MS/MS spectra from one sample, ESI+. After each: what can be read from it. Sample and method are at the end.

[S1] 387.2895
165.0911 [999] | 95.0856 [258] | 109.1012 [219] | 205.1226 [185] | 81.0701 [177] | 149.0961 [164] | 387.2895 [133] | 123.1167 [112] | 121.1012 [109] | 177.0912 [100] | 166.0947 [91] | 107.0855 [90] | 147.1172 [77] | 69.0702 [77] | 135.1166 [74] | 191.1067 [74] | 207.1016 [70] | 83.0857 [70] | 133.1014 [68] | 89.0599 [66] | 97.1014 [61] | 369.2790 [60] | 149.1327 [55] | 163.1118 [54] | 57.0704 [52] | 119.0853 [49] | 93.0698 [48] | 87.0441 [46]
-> The ion is C25H39O3+. Confidence 0.98. Retention 5.5 min.
Fragment ions: 387.2895: precursor | 369.2790: C25H37O2+ loss of H2O | 207.1016: C12H15O3+ | 205.1226: C13H17O2+ | 191.1067: C12H15O2+ | 177.0912: C11H13O2+ | 165.0911: C10H13O2+ | 163.1118: C11H15O+ | 149.1327: C11H17+ | 149.0961: C10H13O+ | 147.1172: C11H15+ | 135.1166: C10H15+ | 133.1014: C10H13+ | 123.1167: C9H15+ | 119.0853: C9H11+ | 109.1012: C8H13+ | 107.0855: C8H11+ | 97.1014: C7H13+ | 95.0856: C7H11+ | 93.0698: C7H9+ | 87.0441: C4H7O2+ | 83.0857: C6H11+ | 81.0701: C6H9+ | 69.0702: C5H9+ | 57.0704: C4H9+

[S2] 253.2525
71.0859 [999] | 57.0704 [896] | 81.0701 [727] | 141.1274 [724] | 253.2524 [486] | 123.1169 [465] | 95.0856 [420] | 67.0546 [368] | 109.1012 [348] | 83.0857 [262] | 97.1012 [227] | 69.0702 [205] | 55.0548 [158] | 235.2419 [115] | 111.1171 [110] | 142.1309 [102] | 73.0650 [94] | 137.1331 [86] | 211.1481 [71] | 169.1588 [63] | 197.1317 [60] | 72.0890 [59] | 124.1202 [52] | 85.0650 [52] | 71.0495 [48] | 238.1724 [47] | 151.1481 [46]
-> The ion is C17H33O+. Class: Fatty Acyls. Confidence 1.00. Retention 5.5 min.
Fragment ions: 253.2524: precursor | 235.2419: C17H31+ loss of H2O | 169.1588: C11H21O+ loss of C6H12 | 151.1481: C11H19+ | 141.1274: C9H17O+ | 137.1331: C10H17+ | 123.1169: C9H15+ | 111.1171: C8H15+ | 109.1012: C8H13+ | 97.1012: C7H13+ | 95.0856: C7H11+ | 85.0650: C5H9O+ | 83.0857: C6H11+ | 81.0701: C6H9+ | 73.0650: C4H9O+ | 71.0859: C5H11+ | 71.0495: C4H7O+ | 69.0702: C5H9+ | 67.0546: C5H7+ | 57.0704: C4H9+ | 55.0548: C4H7+

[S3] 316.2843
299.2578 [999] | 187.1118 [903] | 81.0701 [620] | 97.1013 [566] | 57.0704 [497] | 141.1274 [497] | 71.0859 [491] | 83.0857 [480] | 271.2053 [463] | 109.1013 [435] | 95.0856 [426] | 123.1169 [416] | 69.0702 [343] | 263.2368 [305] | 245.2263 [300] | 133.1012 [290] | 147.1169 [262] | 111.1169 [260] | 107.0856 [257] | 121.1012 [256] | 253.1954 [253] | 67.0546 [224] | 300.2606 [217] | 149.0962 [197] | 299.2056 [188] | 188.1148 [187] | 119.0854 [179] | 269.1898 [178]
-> C18H38NO3+; most likely C18H34O3 as [M+NH4]+. No structure assigned. Confidence 0.98. Retention 5.5 min.
Fragment ions: 299.2578: C18H35O3+ loss of NH3 | 263.2368: C18H31O+ loss of 2 H2O + NH3 | 245.2263: C18H29+ loss of H9NO3 | 149.0962: C10H13O+ | 147.1169: C11H15+ | 141.1274: C9H17O+ | 133.1012: C10H13+ | 123.1169: C9H15+ | 119.0854: C9H11+ | 111.1169: C8H15+ | 109.1013: C8H13+ | 107.0856: C8H11+ | 97.1013: C7H13+ | 95.0856: C7H11+ | 83.0857: C6H11+ | 81.0701: C6H9+ | 71.0859: C5H11+ | 69.0702: C5H9+ | 67.0546: C5H7+ | 57.0704: C4H9+
Chance of each structure for C18H34O3 [M+NH4]+: 10-Oxooctadecanoic acid, CCCCCCCCC(=O)CCCCCCCCC(=O)O, p=0.08 | 13-oxo-octadecanoic acid, CCCCCC(=O)CCCCCCCCCCCC(=O)O, p=0.05 | 9-Oxooctadecanoic acid, CCCCCCCCCC(=O)CCCCCCCC(=O)O, p=0.04 | 8-oxo-octadecanoic acid, CCCCCCCCCCC(=O)CCCCCCC(=O)O, p=0.04 | 6-keto stearic acid, CCCCCCCCCCCCC(=O)CCCCC(=O)O, p=0.03 | none of these, p=0.76

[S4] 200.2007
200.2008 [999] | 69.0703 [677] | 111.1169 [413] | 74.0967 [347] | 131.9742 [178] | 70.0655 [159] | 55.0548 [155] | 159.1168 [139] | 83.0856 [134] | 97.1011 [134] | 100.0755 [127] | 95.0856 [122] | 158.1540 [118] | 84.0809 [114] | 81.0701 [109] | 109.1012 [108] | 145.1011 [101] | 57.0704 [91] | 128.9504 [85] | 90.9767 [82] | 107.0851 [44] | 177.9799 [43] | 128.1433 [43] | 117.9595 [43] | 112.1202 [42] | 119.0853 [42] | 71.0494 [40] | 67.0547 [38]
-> The ion is C12H26NO+. Confidence 0.92. Retention 5.5 min.
Fragment ions: 200.2008: precursor | 158.1540: C9H20NO+ loss of C3H6 | 128.1433: C8H18N+ loss of C4H8O | 111.1169: C8H15+ loss of C4H11NO | 109.1012: C8H13+ loss of C4H13NO | 107.0851: C8H11+ loss of C4H15NO | 100.0755: C5H10NO+ | 97.1011: C7H13+ | 95.0856: C7H11+ | 84.0809: C5H10N+ | 83.0856: C6H11+ | 81.0701: C6H9+ | 74.0967: C4H12N+ | 71.0494: C4H7O+ | 70.0655: C4H8N+ | 69.0703: C5H9+ | 67.0547: C5H7+ | 57.0704: C4H9+ | 55.0548: C4H7+

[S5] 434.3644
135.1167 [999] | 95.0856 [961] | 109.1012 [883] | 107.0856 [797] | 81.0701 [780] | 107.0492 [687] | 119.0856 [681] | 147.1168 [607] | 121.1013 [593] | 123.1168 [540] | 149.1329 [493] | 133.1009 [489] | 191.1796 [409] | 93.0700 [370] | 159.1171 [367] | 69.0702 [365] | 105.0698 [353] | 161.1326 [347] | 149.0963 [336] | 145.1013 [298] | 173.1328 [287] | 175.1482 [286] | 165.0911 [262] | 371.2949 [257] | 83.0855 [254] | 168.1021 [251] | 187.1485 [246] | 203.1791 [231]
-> The ion is C27H48NO3+. Confidence 1.00. Retention 5.5 min.
Fragment ions: 371.2949: C25H39O2+ loss of C2H9NO | 203.1791: C15H23+ | 191.1796: C14H23+ | 187.1485: C14H19+ | 175.1482: C13H19+ | 173.1328: C13H17+ | 168.1021: C9H14NO2+ | 165.0911: C10H13O2+ | 161.1326: C12H17+ | 159.1171: C12H15+ | 149.1329: C11H17+ | 149.0963: C10H13O+ | 147.1168: C11H15+ | 145.1013: C11H13+ | 135.1167: C10H15+ | 133.1009: C10H13+ | 123.1168: C9H15+ | 119.0856: C9H11+ | 109.1012: C8H13+ | 107.0856: C8H11+ | 107.0492: C7H7O+ | 105.0698: C8H9+ | 95.0856: C7H11+ | 93.0700: C7H9+ | 83.0855: C6H11+ | 81.0701: C6H9+ | 69.0702: C5H9+

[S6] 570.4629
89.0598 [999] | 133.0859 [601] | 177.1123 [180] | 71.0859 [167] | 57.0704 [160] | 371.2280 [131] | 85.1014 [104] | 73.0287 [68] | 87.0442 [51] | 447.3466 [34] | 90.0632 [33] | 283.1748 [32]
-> C29H64NO9+; most likely C29H60O9 as [M+NH4]+. No structure assigned. Class: Organooxygen compounds. Confidence 0.94. Retention 5.5 min.
Fragment ions: 371.2280: C16H35O9+ | 177.1123: C8H17O4+ | 133.0859: C6H13O3+ | 89.0598: C4H9O2+ | 87.0442: C4H7O2+ | 85.1014: C6H13+ | 73.0287: C3H5O2+ | 71.0859: C5H11+ | 57.0704: C4H9+
Chance of each structure for C29H60O9 [M+NH4]+: CCCCCCCCCCCC(C)OCCOCCOCCOCCOCCOCCOCCOCCO, p=0.26 | CCCCCCCCCCCCCOCCOCCOCCOCCOCCOCCOCCOCCO, p=0.14 | CCCCCCCCCCC(CC)OCCOCCOCCOCCOCCOCCOCCOCCO (in silico), p=0.04 | CCCCCCC(CCCCCC)OCCOCCOCCOCCOCCOCCOCCOCCO (in silico), p=0.03 | none of these, p=0.53

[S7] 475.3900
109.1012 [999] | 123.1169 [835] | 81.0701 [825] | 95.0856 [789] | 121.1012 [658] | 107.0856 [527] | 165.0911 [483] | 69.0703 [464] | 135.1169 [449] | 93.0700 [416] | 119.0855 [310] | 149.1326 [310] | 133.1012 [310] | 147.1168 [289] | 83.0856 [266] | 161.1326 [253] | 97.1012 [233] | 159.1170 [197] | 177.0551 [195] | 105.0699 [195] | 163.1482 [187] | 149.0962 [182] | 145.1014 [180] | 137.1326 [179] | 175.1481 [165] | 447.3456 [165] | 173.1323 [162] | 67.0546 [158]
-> The ion is C29H51N2O3+. Another ion of the same compound would help confirm this. Confidence 0.91. Retention 5.5 min.
Fragment ions: 177.0551: C10H9O3+ | 175.1481: C13H19+ | 173.1323: C13H17+ | 165.0911: C10H13O2+ | 163.1482: C12H19+ | 161.1326: C12H17+ | 159.1170: C12H15+ | 149.1326: C11H17+ | 149.0962: C10H13O+ | 147.1168: C11H15+ | 145.1014: C11H13+ | 137.1326: C10H17+ | 135.1169: C10H15+ | 133.1012: C10H13+ | 123.1169: C9H15+ | 119.0855: C9H11+ | 109.1012: C8H13+ | 107.0856: C8H11+ | 105.0699: C8H9+ | 97.1012: C7H13+ | 95.0856: C7H11+ | 93.0700: C7H9+ | 83.0856: C6H11+ | 81.0701: C6H9+ | 69.0703: C5H9+ | 67.0546: C5H7+

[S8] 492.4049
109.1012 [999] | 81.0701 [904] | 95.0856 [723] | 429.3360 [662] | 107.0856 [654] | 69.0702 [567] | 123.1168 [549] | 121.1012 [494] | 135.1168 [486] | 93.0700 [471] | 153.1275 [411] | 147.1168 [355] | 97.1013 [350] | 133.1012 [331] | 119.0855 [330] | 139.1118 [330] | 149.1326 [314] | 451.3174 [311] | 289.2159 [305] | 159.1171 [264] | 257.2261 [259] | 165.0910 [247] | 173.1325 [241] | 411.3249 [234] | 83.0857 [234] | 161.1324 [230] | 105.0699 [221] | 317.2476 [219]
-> C30H54NO4+; most likely C30H50O4 as [M+NH4]+. No structure assigned. Class: Prenol lipids. Confidence 0.92. Retention 5.6 min.
Fragment ions: 429.3360: C28H45O3+ loss of C2H9NO | 411.3249: C28H43O2+ loss of C2H11NO2 | 317.2476: C21H33O2+ | 289.2159: C19H29O2+ | 257.2261: C19H29+ | 173.1325: C13H17+ | 165.0910: C10H13O2+ | 161.1324: C12H17+ | 159.1171: C12H15+ | 153.1275: C10H17O+ | 149.1326: C11H17+ | 147.1168: C11H15+ | 139.1118: C9H15O+ | 135.1168: C10H15+ | 133.1012: C10H13+ | 123.1168: C9H15+ | 119.0855: C9H11+ | 109.1012: C8H13+ | 107.0856: C8H11+ | 105.0699: C8H9+ | 97.1013: C7H13+ | 95.0856: C7H11+ | 93.0700: C7H9+ | 83.0857: C6H11+ | 81.0701: C6H9+ | 69.0702: C5H9+

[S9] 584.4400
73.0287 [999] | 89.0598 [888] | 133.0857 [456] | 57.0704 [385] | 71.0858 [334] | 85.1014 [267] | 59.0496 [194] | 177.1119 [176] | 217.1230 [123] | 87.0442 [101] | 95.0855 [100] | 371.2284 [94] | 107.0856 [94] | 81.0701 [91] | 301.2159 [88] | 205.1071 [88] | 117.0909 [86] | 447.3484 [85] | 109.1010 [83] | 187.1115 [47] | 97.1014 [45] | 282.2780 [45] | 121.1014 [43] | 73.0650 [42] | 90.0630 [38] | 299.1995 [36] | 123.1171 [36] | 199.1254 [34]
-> C29H62NO10+; most likely C29H58O10 as [M+NH4]+. No structure assigned. Class: Carboxylic acids and derivatives. Confidence 0.94. Retention 5.6 min.
Fragment ions: 371.2284: C16H35O9+ | 301.2159: C20H29O2+ | 282.2780: C18H36NO+ | 217.1230: C14H17O2+ | 205.1071: C9H17O5+ | 187.1115: C13H15O+ | 177.1119: C8H17O4+ | 133.0857: C6H13O3+ | 117.0909: C6H13O2+ | 109.1010: C8H13+ | 107.0856: C8H11+ | 97.1014: C7H13+ | 95.0855: C7H11+ | 89.0598: C4H9O2+ | 87.0442: C4H7O2+ | 85.1014: C6H13+ | 81.0701: C6H9+ | 73.0650: C4H9O+ | 73.0287: C3H5O2+ | 71.0858: C5H11+ | 59.0496: C3H7O+ | 57.0704: C4H9+
Chance of each structure for C29H58O10 [M+NH4]+: CCCCCCCCCCCC1OCC(COCCOCCOCCOCCOCCOCCOCCO)O1, p=0.07 | CCCCCCCCCCCCOCCOCCOCCOCCOCCOCCOCCOCCOC=O (in silico), p=0.06 | CCCCCCCCCCOCCOCCOCCOCCOCCOCCOCCOCCC(=O)OCC, p=0.04 | none of these, p=0.83

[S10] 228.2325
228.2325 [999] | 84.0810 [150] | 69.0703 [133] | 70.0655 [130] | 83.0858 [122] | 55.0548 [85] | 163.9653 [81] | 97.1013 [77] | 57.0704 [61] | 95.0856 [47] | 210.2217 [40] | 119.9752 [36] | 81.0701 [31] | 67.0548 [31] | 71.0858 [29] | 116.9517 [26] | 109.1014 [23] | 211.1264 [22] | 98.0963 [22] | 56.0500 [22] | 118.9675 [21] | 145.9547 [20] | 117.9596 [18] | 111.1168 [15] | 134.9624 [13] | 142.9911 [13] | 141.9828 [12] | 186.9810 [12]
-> The ion is C14H30NO+. Confidence 1.00. Retention 5.7 min.
Fragment ions: 228.2325: precursor | 210.2217: C14H28N+ loss of H2O | 111.1168: C8H15+ | 109.1014: C8H13+ | 98.0963: C6H12N+ | 97.1013: C7H13+ | 95.0856: C7H11+ | 84.0810: C5H10N+ | 83.0858: C6H11+ | 81.0701: C6H9+ | 71.0858: C5H11+ | 70.0655: C4H8N+ | 69.0703: C5H9+ | 67.0548: C5H7+ | 57.0704: C4H9+ | 56.0500: C3H6N+ | 55.0548: C4H7+

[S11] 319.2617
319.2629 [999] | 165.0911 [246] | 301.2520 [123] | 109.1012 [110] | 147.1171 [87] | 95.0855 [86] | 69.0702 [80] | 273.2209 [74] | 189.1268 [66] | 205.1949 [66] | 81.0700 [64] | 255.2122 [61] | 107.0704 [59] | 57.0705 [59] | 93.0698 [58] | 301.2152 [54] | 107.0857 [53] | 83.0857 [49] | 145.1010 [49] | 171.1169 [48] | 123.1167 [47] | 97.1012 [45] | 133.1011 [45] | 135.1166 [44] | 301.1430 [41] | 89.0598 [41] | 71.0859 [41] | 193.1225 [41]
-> The ion is C21H35O2+. Confidence 0.95. Retention 5.7 min.
Fragment ions: 319.2629: precursor | 301.2520: C21H33O+ loss of H2O | 273.2209: C19H29O+ loss of C2H6O | 255.2122: C19H27+ loss of C2H8O2 | 205.1949: C15H25+ | 193.1225: C12H17O2+ | 189.1268: C13H17O+ | 171.1169: C13H15+ | 165.0911: C10H13O2+ | 147.1171: C11H15+ | 145.1010: C11H13+ | 135.1166: C10H15+ | 133.1011: C10H13+ | 123.1167: C9H15+ | 109.1012: C8H13+ | 107.0857: C8H11+ | 97.1012: C7H13+ | 95.0855: C7H11+ | 93.0698: C7H9+ | 83.0857: C6H11+ | 81.0700: C6H9+ | 71.0859: C5H11+ | 69.0702: C5H9+ | 57.0705: C4H9+

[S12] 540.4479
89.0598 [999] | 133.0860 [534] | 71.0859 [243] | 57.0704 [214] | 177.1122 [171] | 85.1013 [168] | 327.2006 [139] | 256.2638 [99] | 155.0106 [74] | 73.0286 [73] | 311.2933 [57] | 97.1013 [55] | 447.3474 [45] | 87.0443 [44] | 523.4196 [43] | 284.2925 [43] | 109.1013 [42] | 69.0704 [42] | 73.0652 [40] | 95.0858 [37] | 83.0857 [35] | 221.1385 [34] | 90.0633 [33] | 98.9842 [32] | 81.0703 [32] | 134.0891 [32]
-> C28H62NO8+; most likely C28H58O8 as [M+NH4]+. No structure assigned. Class: Organooxygen compounds. Confidence 0.96. Retention 5.7 min.
Fragment ions: 523.4196: C28H59O8+ loss of NH3 | 327.2006: C14H31O8+ | 256.2638: C16H34NO+ | 109.1013: C8H13+ | 97.1013: C7H13+ | 87.0443: C4H7O2+ | 85.1013: C6H13+ | 73.0286: C3H5O2+ | 71.0859: C5H11+ | 69.0704: C5H9+ | 57.0704: C4H9+
Chance of each structure for C28H58O8 [M+NH4]+: CCCCCCCCCCCCCCOCCOCCOCCOCCOCCOCCOCCO, p=0.48 | none of these, p=0.52

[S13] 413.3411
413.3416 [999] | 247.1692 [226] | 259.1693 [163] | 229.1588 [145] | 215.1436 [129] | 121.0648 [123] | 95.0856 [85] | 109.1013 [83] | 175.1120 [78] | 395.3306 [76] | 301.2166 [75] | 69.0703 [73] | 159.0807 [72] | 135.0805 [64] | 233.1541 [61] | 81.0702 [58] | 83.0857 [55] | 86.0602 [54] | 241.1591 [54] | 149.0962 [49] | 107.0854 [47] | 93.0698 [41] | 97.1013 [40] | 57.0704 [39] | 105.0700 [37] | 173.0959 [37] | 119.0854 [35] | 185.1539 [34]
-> Tentative composition C28H45O2+. Confidence 0.88. Retention 5.7 min.
Fragment ions: 413.3416: precursor | 395.3306: C28H43O+ loss of H2O | 301.2166: C20H29O2+ | 259.1693: C17H23O2+ | 247.1692: C16H23O2+ | 241.1591: C17H21O+ | 233.1541: C15H21O2+ | 229.1588: C16H21O+ | 215.1436: C15H19O+ | 185.1539: C11H21O2+ | 175.1120: C12H15O+ | 173.0959: C12H13O+ | 159.0807: C11H11O+ | 149.0962: C10H13O+ | 135.0805: C9H11O+ | 121.0648: C8H9O+ | 119.0854: C9H11+ | 109.1013: C8H13+ | 107.0854: C8H11+ | 105.0700: C8H9+ | 97.1013: C7H13+ | 95.0856: C7H11+ | 93.0698: C7H9+ | 83.0857: C6H11+ | 81.0702: C6H9+ | 69.0703: C5H9+ | 57.0704: C4H9+

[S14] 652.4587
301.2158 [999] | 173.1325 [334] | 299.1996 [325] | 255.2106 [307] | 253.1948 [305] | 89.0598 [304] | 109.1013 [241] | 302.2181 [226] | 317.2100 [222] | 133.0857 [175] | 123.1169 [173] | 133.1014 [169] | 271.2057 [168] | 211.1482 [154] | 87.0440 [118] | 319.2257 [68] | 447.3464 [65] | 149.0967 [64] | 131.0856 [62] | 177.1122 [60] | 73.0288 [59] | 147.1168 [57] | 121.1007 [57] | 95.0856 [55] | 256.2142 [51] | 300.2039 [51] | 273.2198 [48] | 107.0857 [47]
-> C40H62NO6+; most likely C40H58O6 as [M+NH4]+. No structure assigned. Confidence 0.95. Retention 5.7 min.
Fragment ions: 447.3464: C28H47O4+ | 319.2257: C20H31O3+ | 317.2100: C20H29O3+ | 301.2158: C20H29O2+ | 299.1996: C20H27O2+ | 273.2198: C19H29O+ | 271.2057: C19H27O+ | 255.2106: C19H27+ | 253.1948: C19H25+ | 211.1482: C16H19+ | 173.1325: C13H17+ | 149.0967: C10H13O+ | 147.1168: C11H15+ | 133.1014: C10H13+ | 131.0856: C10H11+ | 123.1169: C9H15+ | 109.1013: C8H13+ | 107.0857: C8H11+ | 95.0856: C7H11+ | 87.0440: C4H7O2+ | 73.0288: C3H5O2+

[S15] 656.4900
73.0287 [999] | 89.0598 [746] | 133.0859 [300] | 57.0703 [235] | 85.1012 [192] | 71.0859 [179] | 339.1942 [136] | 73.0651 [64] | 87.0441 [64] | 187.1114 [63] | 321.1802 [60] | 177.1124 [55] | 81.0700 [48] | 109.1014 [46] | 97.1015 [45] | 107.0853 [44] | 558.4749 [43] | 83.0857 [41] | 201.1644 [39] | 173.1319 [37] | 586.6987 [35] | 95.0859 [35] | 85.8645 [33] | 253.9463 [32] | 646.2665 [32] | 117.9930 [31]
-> C33H70NO11+; most likely C33H66O11 as [M+NH4]+. No structure assigned. Confidence 0.90. Retention 5.8 min.
Fragment ions: 558.4749: C32H64NO6+ loss of CH6O5 | 339.1942: C22H27O3+ | 187.1114: C13H15O+ | 177.1124: C8H17O4+ | 133.0859: C6H13O3+ | 109.1014: C8H13+ | 107.0853: C8H11+ | 97.1015: C7H13+ | 89.0598: C4H9O2+ | 87.0441: C4H7O2+ | 85.1012: C6H13+ | 83.0857: C6H11+ | 81.0700: C6H9+ | 73.0651: C4H9O+ | 73.0287: C3H5O2+ | 71.0859: C5H11+ | 57.0703: C4H9+
Chance of each structure for C33H66O11 [M+NH4]+: CCCCCCCCCCCCCOCCOCCOCCOCCOCCOCCOCCOCCOCCC(=O)OC, p=0.05 | CCCCCCCCCCCCCOCCOCCOCCOCCOCCOCCOCCOCCOCCOC(C)=O, p=0.05 | CCCCCCCCCCOCCOCCOCCOCCOCCOCCOCCOCCOCCC(=O)OC(C)(C)C, p=0.03 | none of these, p=0.87

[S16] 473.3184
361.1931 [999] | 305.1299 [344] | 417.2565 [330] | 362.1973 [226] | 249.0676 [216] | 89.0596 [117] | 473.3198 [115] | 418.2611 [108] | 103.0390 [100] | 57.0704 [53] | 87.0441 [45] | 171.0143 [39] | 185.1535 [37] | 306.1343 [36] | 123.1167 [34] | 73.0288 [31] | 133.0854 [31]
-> C29H46O3P+; most likely C29H45O3P as [M+H]+. No structure assigned. Class: Benzene and substituted derivatives. Confidence 0.92. Retention 6.0 min.
Fragment ions: 473.3198: precursor | 417.2565: C25H38O3P+ loss of C4H8 | 361.1931: C21H30O3P+ | 305.1299: C17H22O3P+ | 249.0676: C13H14O3P+ | 57.0704: C4H9+
Chance of each structure for C29H45O3P [M+H]+: CC(C)(C)c1ccc(OP(C)(=O)Oc2ccc(C(C)(C)C)cc2C(C)(C)C)c(C(C)(C)C)c1, p=0.25 | bis(2,4-ditert-butylphenyl) methyl phosphite, COP(Oc1ccc(C(C)(C)C)cc1C(C)(C)C)Oc1ccc(C(C)(C)C)cc1C(C)(C)C, p=0.14 | Cc1cc(C(C)(C)C)c(OP(O)Oc2ccc(C(C)(C)C)cc2C(C)(C)C)c(C(C)(C)C)c1, p=0.11 | none of these, p=0.50

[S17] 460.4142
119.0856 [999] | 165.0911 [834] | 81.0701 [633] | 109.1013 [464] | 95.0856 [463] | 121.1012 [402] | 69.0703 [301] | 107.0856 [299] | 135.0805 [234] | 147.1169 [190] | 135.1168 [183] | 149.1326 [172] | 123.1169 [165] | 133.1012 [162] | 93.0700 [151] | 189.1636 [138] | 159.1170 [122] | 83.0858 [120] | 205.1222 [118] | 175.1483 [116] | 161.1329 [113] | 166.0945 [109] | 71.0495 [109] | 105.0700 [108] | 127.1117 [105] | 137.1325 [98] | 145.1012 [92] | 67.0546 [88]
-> C30H54NO2+; most likely C30H50O2 as [M+NH4]+. No structure assigned. Class: Prenol lipids. Confidence 0.92. Retention 6.0 min.
Fragment ions: 205.1222: C13H17O2+ | 189.1636: C14H21+ | 175.1483: C13H19+ | 165.0911: C10H13O2+ | 161.1329: C12H17+ | 159.1170: C12H15+ | 149.1326: C11H17+ | 147.1169: C11H15+ | 145.1012: C11H13+ | 137.1325: C10H17+ | 135.1168: C10H15+ | 135.0805: C9H11O+ | 133.1012: C10H13+ | 127.1117: C8H15O+ | 123.1169: C9H15+ | 119.0856: C9H11+ | 109.1013: C8H13+ | 107.0856: C8H11+ | 105.0700: C8H9+ | 95.0856: C7H11+ | 93.0700: C7H9+ | 83.0858: C6H11+ | 81.0701: C6H9+ | 71.0495: C4H7O+ | 69.0703: C5H9+ | 67.0546: C5H7+
Chance of each structure for C30H50O2 [M+NH4]+: diepoxysqualene, CC(=CCCC=C(C)CCC=C(C)CCC1OC1(C)C)CCC=C(C)CCC1OC1(C)C, p=0.20 | CC(=CCCC=C(C)CCC1OC1(C)C)CCC=C(C)CCC=C(C)CCC1OC1(C)C, p=0.03 | none of these, p=0.77

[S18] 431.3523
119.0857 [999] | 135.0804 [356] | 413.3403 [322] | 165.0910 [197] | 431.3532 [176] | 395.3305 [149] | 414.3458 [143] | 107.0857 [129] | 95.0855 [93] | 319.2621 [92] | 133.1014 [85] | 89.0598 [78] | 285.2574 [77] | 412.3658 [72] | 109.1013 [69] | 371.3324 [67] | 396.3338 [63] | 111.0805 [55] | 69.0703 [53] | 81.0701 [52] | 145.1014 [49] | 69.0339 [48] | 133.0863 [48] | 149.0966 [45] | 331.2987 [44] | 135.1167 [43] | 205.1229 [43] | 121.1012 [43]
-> The ion is C28H47O3+. Confidence 0.99. Retention 6.0 min.
Fragment ions: 431.3532: precursor | 413.3403: C28H45O2+ loss of H2O | 395.3305: C28H43O+ loss of 2 H2O | 371.3324: C26H43O+ loss of C2H4O2 | 331.2987: C23H39O+ | 319.2621: C21H35O2+ | 285.2574: C21H33+ | 205.1229: C13H17O2+ | 165.0910: C10H13O2+ | 149.0966: C10H13O+ | 145.1014: C11H13+ | 135.1167: C10H15+ | 135.0804: C9H11O+ | 133.1014: C10H13+ | 119.0857: C9H11+ | 111.0805: C7H11O+ | 109.1013: C8H13+ | 107.0857: C8H11+ | 95.0855: C7H11+ | 81.0701: C6H9+ | 69.0703: C5H9+ | 69.0339: C4H5O+

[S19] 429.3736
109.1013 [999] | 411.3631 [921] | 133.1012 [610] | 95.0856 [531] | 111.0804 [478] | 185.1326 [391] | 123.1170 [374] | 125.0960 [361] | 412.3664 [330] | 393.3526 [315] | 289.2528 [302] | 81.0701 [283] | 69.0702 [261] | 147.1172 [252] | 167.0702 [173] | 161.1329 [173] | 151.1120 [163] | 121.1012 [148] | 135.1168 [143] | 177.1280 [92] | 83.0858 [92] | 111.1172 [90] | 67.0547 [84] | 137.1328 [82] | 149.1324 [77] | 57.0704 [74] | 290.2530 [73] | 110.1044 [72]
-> The ion is C29H49O2+. Class: Steroids and steroid derivatives. Confidence 1.00. Retention 6.0 min.
Fragment ions: 411.3631: C29H47O+ loss of H2O | 393.3526: C29H45+ loss of 2 H2O | 289.2528: C20H33O+ | 185.1326: C14H17+ | 177.1280: C12H17O+ | 161.1329: C12H17+ | 151.1120: C10H15O+ | 149.1324: C11H17+ | 147.1172: C11H15+ | 137.1328: C10H17+ | 135.1168: C10H15+ | 133.1012: C10H13+ | 125.0960: C8H13O+ | 123.1170: C9H15+ | 111.1172: C8H15+ | 111.0804: C7H11O+ | 109.1013: C8H13+ | 95.0856: C7H11+ | 83.0858: C6H11+ | 81.0701: C6H9+ | 69.0702: C5H9+ | 67.0547: C5H7+ | 57.0704: C4H9+

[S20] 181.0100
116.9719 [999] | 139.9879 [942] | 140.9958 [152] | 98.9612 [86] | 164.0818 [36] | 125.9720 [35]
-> No confident match or formula. Retention 6.3 min.

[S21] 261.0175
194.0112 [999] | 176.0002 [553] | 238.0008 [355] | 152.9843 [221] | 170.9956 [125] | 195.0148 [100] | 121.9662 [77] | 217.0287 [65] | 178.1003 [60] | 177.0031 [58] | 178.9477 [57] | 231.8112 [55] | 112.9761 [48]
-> No annotation. Retention 6.4 min.

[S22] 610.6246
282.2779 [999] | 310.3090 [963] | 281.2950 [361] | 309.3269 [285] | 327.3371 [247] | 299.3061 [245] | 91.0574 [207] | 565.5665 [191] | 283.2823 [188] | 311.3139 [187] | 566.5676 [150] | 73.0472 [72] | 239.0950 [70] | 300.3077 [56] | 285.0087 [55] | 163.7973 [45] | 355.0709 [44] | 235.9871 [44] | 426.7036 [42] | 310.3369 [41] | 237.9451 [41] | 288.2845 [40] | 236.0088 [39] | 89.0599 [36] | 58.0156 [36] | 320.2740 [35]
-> The ion is C38H80N3O2+. Another ion of the same compound would help confirm this. Confidence 0.93. Retention 6.4 min.
Fragment ions: 565.5665: C36H73N2O2+ loss of C2H7N | 327.3371: C20H43N2O+ | 310.3090: C20H40NO+ | 309.3269: C20H41N2+ | 299.3061: C18H39N2O+ | 282.2779: C18H36NO+ | 281.2950: C18H37N2+

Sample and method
Sample origin: Rattus norvegicus
Acquired on: Q Exactive
Material: feces
Title: ONR RatStudy
Keywords: Sleep Deprivation
